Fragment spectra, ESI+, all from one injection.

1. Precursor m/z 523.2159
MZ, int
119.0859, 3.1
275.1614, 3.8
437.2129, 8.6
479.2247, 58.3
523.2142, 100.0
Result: Ion C24H36NaO11+, likely [M+Na]+ of C24H36O11; structure open. (p = 0.96). RT 5.5 min.
Assigned peaks: 119.0859 = C9H11+; 275.1614 = C15H24NaO3+; 437.2129 = C21H34NaO8+; 479.2247 = C23H36NaO9+; 523.2142 = precursor

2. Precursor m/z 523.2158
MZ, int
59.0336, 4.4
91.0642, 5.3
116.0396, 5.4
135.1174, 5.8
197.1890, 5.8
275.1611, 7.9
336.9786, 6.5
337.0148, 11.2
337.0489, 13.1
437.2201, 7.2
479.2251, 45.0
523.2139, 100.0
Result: No confident match or formula. RT 5.5 min.

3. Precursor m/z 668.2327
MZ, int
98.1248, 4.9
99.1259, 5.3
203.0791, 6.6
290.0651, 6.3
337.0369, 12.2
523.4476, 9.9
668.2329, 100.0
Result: Unknown. RT 5.6 min.

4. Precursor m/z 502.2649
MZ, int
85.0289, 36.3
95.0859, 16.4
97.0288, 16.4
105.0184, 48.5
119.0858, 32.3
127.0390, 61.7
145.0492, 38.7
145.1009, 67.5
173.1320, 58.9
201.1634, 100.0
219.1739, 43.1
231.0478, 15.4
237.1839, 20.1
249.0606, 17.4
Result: Ion C24H40NO10+, likely [M+NH4]+ of C24H36O10; structure open. Class: Prenol lipids. (p = 0.96). RT 5.6 min.
Assigned peaks: 85.0289 = C4H5O2+; 95.0859 = C7H11+; 97.0288 = C5H5O2+; 105.0184 = C3H5O4+; 119.0858 = C9H11+; 127.0390 = C6H7O3+; 145.0492 = C6H9O4+; 145.1009 = C11H13+; 173.1320 = C13H17+; 201.1634 = C15H21+; 219.1739 = C15H23O+; 237.1839 = C15H25O2+; 249.0606 = C9H13O8+

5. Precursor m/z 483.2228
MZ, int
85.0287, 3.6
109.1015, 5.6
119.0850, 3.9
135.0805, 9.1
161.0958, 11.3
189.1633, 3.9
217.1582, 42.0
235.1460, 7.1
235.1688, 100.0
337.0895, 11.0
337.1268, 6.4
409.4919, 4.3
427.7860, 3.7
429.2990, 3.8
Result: Composition C24H35O10+; not identified further. Class: Prenol lipids. (p = 0.96). RT 5.7 min.
Assigned peaks: 109.1015 = C8H13+; 135.0805 = C9H11O+; 161.0958 = C11H13O+; 217.1582 = C15H21O+; 235.1688 = C15H23O2+; 337.1268 = C17H21O7+

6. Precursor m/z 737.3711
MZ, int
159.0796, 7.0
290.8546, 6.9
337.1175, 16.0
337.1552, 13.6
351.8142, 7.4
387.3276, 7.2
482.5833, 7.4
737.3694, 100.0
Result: Unassigned. RT 5.8 min.

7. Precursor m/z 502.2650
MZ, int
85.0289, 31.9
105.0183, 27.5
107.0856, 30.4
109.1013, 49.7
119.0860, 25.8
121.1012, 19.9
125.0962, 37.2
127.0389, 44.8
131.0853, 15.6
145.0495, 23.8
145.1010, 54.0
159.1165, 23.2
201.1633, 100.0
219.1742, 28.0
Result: Ion C24H40NO10+, likely [M+NH4]+ of C24H36O10; structure open. Class: Prenol lipids. (p = 0.96). RT 5.9 min.
Assigned peaks: 85.0289 = C4H5O2+; 105.0183 = C3H5O4+; 107.0856 = C8H11+; 109.1013 = C8H13+; 119.0860 = C9H11+; 121.1012 = C9H13+; 125.0962 = C8H13O+; 127.0389 = C6H7O3+; 131.0853 = C10H11+; 145.0495 = C6H9O4+; 145.1010 = C11H13+; 159.1165 = C12H15+; 201.1633 = C15H21+; 219.1742 = C15H23O+

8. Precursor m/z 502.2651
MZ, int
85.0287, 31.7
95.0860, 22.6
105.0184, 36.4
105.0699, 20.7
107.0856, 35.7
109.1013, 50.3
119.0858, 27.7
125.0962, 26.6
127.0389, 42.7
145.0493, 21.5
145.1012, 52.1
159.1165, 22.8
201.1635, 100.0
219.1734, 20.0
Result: Ion C24H40NO10+, likely [M+NH4]+ of C24H36O10; structure open. Class: Prenol lipids. (p = 0.97). RT 5.9 min.
Assigned peaks: 85.0287 = C4H5O2+; 95.0860 = C7H11+; 105.0184 = C3H5O4+; 105.0699 = C8H9+; 107.0856 = C8H11+; 109.1013 = C8H13+; 119.0858 = C9H11+; 125.0962 = C8H13O+; 127.0389 = C6H7O3+; 145.0493 = C6H9O4+; 145.1012 = C11H13+; 159.1165 = C12H15+; 201.1635 = C15H21+; 219.1734 = C15H23O+

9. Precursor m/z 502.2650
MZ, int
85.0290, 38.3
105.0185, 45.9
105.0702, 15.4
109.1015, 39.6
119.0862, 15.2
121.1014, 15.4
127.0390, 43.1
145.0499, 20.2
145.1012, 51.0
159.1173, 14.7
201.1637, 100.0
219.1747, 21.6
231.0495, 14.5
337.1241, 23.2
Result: Ion C24H40NO10+, likely [M+NH4]+ of C24H36O10; structure open. Class: Prenol lipids. (p = 0.96). RT 5.9 min.
Assigned peaks: 85.0290 = C4H5O2+; 105.0185 = C3H5O4+; 105.0702 = C8H9+; 109.1015 = C8H13+; 119.0862 = C9H11+; 121.1014 = C9H13+; 127.0390 = C6H7O3+; 145.0499 = C6H9O4+; 145.1012 = C11H13+; 159.1173 = C12H15+; 201.1637 = C15H21+; 219.1747 = C15H23O+; 231.0495 = C9H11O7+

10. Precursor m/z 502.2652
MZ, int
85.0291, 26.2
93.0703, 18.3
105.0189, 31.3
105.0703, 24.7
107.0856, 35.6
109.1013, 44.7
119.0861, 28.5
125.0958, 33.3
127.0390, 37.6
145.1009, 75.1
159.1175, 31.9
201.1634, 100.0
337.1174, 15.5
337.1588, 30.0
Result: Ion C24H40NO10+, likely [M+NH4]+ of C24H36O10; structure open. Class: Prenol lipids. (p = 0.96). RT 5.9 min.
Assigned peaks: 85.0291 = C4H5O2+; 93.0703 = C7H9+; 105.0189 = C3H5O4+; 105.0703 = C8H9+; 107.0856 = C8H11+; 109.1013 = C8H13+; 119.0861 = C9H11+; 125.0958 = C8H13O+; 127.0390 = C6H7O3+; 145.1009 = C11H13+; 159.1175 = C12H15+; 201.1634 = C15H21+

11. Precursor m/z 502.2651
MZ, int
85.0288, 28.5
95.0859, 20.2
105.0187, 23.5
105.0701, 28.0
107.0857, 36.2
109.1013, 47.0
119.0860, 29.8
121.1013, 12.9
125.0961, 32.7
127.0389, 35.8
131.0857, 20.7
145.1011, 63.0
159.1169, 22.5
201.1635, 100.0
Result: Ion C24H40NO10+, likely [M+NH4]+ of C24H36O10; structure open. Class: Prenol lipids. (p = 0.97). RT 6.0 min.
Assigned peaks: 85.0288 = C4H5O2+; 95.0859 = C7H11+; 105.0187 = C3H5O4+; 105.0701 = C8H9+; 107.0857 = C8H11+; 109.1013 = C8H13+; 119.0860 = C9H11+; 121.1013 = C9H13+; 125.0961 = C8H13O+; 127.0389 = C6H7O3+; 131.0857 = C10H11+; 145.1011 = C11H13+; 159.1169 = C12H15+; 201.1635 = C15H21+

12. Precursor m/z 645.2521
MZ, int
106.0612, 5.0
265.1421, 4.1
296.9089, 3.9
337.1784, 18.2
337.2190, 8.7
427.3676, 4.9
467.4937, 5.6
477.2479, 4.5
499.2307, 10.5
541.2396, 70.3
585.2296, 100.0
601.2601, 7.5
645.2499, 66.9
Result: Ion C31H42NaO13+, likely [M+Na]+ of C31H42O13; structure open. (p = 0.96). RT 6.2 min.
Assigned peaks: 477.2479 = C26H37O8+; 541.2396 = C28H38NaO9+; 585.2296 = C29H38NaO11+; 601.2601 = C30H42NaO11+; 645.2499 = precursor

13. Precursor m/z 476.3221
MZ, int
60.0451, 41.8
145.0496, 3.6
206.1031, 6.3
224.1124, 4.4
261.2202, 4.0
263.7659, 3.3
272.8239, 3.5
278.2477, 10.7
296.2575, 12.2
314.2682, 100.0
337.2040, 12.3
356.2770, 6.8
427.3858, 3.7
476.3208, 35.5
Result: Unknown. RT 6.3 min.

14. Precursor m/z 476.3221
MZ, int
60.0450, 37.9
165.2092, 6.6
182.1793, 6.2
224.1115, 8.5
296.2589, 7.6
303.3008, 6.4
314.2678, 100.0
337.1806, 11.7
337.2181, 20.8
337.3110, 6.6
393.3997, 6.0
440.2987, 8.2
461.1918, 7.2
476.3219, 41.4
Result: Unassigned. RT 6.3 min.

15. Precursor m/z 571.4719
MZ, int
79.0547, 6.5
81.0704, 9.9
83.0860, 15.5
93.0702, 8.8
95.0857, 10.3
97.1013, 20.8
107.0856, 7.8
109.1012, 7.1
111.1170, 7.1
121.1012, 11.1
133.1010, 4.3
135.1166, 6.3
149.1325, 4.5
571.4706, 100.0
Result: Composition C37H63O4+; not identified further. Class: Glycerolipids. (p = 0.99). RT 7.2 min.
Assigned peaks: 79.0547 = C6H7+; 81.0704 = C6H9+; 83.0860 = C6H11+; 93.0702 = C7H9+; 95.0857 = C7H11+; 97.1013 = C7H13+; 107.0856 = C8H11+; 109.1012 = C8H13+; 111.1170 = C8H15+; 121.1012 = C9H13+; 133.1010 = C10H13+; 135.1166 = C10H15+; 149.1325 = C11H17+; 571.4706 = precursor

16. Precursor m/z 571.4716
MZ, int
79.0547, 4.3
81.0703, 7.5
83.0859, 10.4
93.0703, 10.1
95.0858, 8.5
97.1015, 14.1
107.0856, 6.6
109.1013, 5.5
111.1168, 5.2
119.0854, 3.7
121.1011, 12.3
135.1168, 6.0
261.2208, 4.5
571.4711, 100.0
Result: Composition C37H63O4+; not identified further. Class: Glycerolipids. (p = 0.99). RT 7.3 min.
Assigned peaks: 79.0547 = C6H7+; 81.0703 = C6H9+; 83.0859 = C6H11+; 93.0703 = C7H9+; 95.0858 = C7H11+; 97.1015 = C7H13+; 107.0856 = C8H11+; 109.1013 = C8H13+; 111.1168 = C8H15+; 119.0854 = C9H11+; 121.1011 = C9H13+; 135.1168 = C10H15+; 261.2208 = C18H29O+; 571.4711 = precursor

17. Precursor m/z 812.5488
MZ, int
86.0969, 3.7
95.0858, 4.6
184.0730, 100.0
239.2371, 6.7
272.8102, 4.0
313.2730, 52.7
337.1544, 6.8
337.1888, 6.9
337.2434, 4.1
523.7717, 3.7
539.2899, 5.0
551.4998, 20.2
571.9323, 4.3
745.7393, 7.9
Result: Unknown. RT 7.3 min.

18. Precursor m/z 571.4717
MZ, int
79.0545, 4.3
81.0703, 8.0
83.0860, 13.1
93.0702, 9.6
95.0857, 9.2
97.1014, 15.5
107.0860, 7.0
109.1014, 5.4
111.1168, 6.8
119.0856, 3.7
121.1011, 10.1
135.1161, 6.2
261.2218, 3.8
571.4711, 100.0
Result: Composition C37H63O4+; not identified further. Class: Glycerolipids. (p = 0.99). RT 7.3 min.
Assigned peaks: 79.0545 = C6H7+; 81.0703 = C6H9+; 83.0860 = C6H11+; 93.0702 = C7H9+; 95.0857 = C7H11+; 97.1014 = C7H13+; 107.0860 = C8H11+; 109.1014 = C8H13+; 111.1168 = C8H15+; 119.0856 = C9H11+; 121.1011 = C9H13+; 135.1161 = C10H15+; 261.2218 = C18H29O+; 571.4711 = precursor

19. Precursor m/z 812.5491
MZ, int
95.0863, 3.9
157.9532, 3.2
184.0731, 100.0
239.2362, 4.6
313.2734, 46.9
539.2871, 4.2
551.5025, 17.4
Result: Unassigned. RT 7.3 min.

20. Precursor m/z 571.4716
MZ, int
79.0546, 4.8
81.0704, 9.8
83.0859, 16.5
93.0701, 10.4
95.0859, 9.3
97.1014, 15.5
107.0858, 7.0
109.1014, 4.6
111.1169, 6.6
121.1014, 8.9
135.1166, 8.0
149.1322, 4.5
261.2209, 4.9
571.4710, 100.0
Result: Composition C37H63O4+; not identified further. Class: Glycerolipids. (p = 0.99). RT 7.3 min.
Assigned peaks: 79.0546 = C6H7+; 81.0704 = C6H9+; 83.0859 = C6H11+; 93.0701 = C7H9+; 95.0859 = C7H11+; 97.1014 = C7H13+; 107.0858 = C8H11+; 109.1014 = C8H13+; 111.1169 = C8H15+; 121.1014 = C9H13+; 135.1166 = C10H15+; 149.1322 = C11H17+; 261.2209 = C18H29O+; 571.4710 = precursor

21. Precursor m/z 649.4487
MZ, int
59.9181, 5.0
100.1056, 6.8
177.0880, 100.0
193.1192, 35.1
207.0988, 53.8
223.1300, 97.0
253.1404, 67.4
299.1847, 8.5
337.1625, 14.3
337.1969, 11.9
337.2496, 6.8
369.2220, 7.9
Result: No annotation. RT 7.3 min.

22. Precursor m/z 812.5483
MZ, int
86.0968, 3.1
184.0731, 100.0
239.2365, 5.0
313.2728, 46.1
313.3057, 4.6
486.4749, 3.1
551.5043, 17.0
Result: No confident match or formula. RT 7.3 min.

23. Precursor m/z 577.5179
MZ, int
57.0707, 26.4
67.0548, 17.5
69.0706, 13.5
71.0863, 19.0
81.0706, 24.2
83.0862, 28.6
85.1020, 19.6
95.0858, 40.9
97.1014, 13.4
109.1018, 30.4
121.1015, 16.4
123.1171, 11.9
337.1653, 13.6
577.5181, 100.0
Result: Tentative composition C37H69O4+. RT 7.3 min.
Assigned peaks: 57.0707 = C4H9+; 67.0548 = C5H7+; 69.0706 = C5H9+; 71.0863 = C5H11+; 81.0706 = C6H9+; 83.0862 = C6H11+; 85.1020 = C6H13+; 95.0858 = C7H11+; 97.1014 = C7H13+; 109.1018 = C8H13+; 121.1015 = C9H13+; 123.1171 = C9H15+; 577.5181 = precursor

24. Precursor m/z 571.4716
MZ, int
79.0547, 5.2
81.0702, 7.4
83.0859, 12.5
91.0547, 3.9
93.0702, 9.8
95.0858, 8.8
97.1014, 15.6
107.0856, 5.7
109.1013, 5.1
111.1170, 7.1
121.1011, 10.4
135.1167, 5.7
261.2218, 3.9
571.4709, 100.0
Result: Composition C37H63O4+; not identified further. Class: Glycerolipids. (p = 0.99). RT 7.3 min.
Assigned peaks: 79.0547 = C6H7+; 81.0702 = C6H9+; 83.0859 = C6H11+; 91.0547 = C7H7+; 93.0702 = C7H9+; 95.0858 = C7H11+; 97.1014 = C7H13+; 107.0856 = C8H11+; 109.1013 = C8H13+; 111.1170 = C8H15+; 121.1011 = C9H13+; 135.1167 = C10H15+; 261.2218 = C18H29O+; 571.4709 = precursor

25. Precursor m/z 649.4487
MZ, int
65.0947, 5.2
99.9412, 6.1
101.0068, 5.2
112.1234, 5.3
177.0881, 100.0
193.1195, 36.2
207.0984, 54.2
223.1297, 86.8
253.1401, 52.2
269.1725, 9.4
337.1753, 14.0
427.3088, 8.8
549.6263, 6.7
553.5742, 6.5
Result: Not annotated. RT 7.3 min.

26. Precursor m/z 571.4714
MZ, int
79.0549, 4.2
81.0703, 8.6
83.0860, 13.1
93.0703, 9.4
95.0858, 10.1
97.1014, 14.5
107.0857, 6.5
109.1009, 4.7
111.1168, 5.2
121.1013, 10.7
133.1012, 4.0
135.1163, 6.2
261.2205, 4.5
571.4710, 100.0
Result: Composition C37H63O4+; not identified further. Class: Glycerolipids. (p = 0.99). RT 7.3 min.
Assigned peaks: 79.0549 = C6H7+; 81.0703 = C6H9+; 83.0860 = C6H11+; 93.0703 = C7H9+; 95.0858 = C7H11+; 97.1014 = C7H13+; 107.0857 = C8H11+; 109.1009 = C8H13+; 111.1168 = C8H15+; 121.1013 = C9H13+; 133.1012 = C10H13+; 135.1163 = C10H15+; 261.2205 = C18H29O+; 571.4710 = precursor

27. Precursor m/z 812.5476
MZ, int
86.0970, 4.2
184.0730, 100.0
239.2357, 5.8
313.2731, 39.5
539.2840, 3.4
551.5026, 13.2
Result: Unassigned. RT 7.3 min.

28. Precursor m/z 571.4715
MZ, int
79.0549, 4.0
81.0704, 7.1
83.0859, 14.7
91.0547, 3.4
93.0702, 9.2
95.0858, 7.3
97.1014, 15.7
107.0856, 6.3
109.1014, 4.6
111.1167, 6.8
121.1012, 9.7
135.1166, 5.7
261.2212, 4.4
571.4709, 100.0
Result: Composition C37H63O4+; not identified further. Class: Glycerolipids. (p = 0.99). RT 7.3 min.
Assigned peaks: 79.0549 = C6H7+; 81.0704 = C6H9+; 83.0859 = C6H11+; 91.0547 = C7H7+; 93.0702 = C7H9+; 95.0858 = C7H11+; 97.1014 = C7H13+; 107.0856 = C8H11+; 109.1014 = C8H13+; 111.1167 = C8H15+; 121.1012 = C9H13+; 135.1166 = C10H15+; 261.2212 = C18H29O+; 571.4709 = precursor

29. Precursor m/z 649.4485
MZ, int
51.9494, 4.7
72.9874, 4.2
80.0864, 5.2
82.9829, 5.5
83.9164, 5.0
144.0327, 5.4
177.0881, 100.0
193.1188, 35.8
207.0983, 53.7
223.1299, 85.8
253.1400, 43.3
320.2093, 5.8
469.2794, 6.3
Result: Not annotated. RT 7.4 min.

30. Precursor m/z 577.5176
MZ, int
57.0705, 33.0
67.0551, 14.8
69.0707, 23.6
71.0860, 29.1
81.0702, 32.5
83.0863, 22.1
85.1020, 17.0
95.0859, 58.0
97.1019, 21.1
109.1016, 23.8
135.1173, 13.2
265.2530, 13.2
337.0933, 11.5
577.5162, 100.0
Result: Tentative composition C37H69O4+. RT 7.4 min.
Assigned peaks: 57.0705 = C4H9+; 67.0551 = C5H7+; 69.0707 = C5H9+; 71.0860 = C5H11+; 81.0702 = C6H9+; 83.0863 = C6H11+; 85.1020 = C6H13+; 95.0859 = C7H11+; 97.1019 = C7H13+; 109.1016 = C8H13+; 135.1173 = C10H15+; 265.2530 = C18H33O+; 577.5162 = precursor

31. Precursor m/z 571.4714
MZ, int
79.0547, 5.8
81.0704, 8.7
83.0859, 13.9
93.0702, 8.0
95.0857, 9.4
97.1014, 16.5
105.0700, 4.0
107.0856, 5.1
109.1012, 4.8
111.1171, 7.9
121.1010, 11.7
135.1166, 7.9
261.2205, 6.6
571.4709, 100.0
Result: Composition C37H63O4+; not identified further. Class: Glycerolipids. (p = 0.99). RT 7.4 min.
Assigned peaks: 79.0547 = C6H7+; 81.0704 = C6H9+; 83.0859 = C6H11+; 93.0702 = C7H9+; 95.0857 = C7H11+; 97.1014 = C7H13+; 105.0700 = C8H9+; 107.0856 = C8H11+; 109.1012 = C8H13+; 111.1171 = C8H15+; 121.1010 = C9H13+; 135.1166 = C10H15+; 261.2205 = C18H29O+; 571.4709 = precursor

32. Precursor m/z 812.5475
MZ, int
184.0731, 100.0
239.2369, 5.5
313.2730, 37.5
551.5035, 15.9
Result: No confident match or formula. RT 7.4 min.

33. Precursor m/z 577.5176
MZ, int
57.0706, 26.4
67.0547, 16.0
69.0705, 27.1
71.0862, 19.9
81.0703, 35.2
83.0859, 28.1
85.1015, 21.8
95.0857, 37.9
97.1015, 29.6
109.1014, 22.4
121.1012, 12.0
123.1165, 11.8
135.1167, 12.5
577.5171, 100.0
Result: Ion C37H69O4+, likely [M+H-H2O]+ of C37H70O5; structure open. Class: Glycerolipids. (p = 0.97). RT 7.4 min.
Assigned peaks: 57.0706 = C4H9+; 67.0547 = C5H7+; 69.0705 = C5H9+; 71.0862 = C5H11+; 81.0703 = C6H9+; 83.0859 = C6H11+; 85.1015 = C6H13+; 95.0857 = C7H11+; 97.1015 = C7H13+; 109.1014 = C8H13+; 121.1012 = C9H13+; 123.1165 = C9H15+; 135.1167 = C10H15+; 577.5171 = precursor

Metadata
Organism: Euphorbia jansenvillensis
Mass spectrometer: Orbitrap Fusion
Setting: botanical garden, adult live plants
Material: stem
Title: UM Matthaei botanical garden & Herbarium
Tags: Plant peptides
Repository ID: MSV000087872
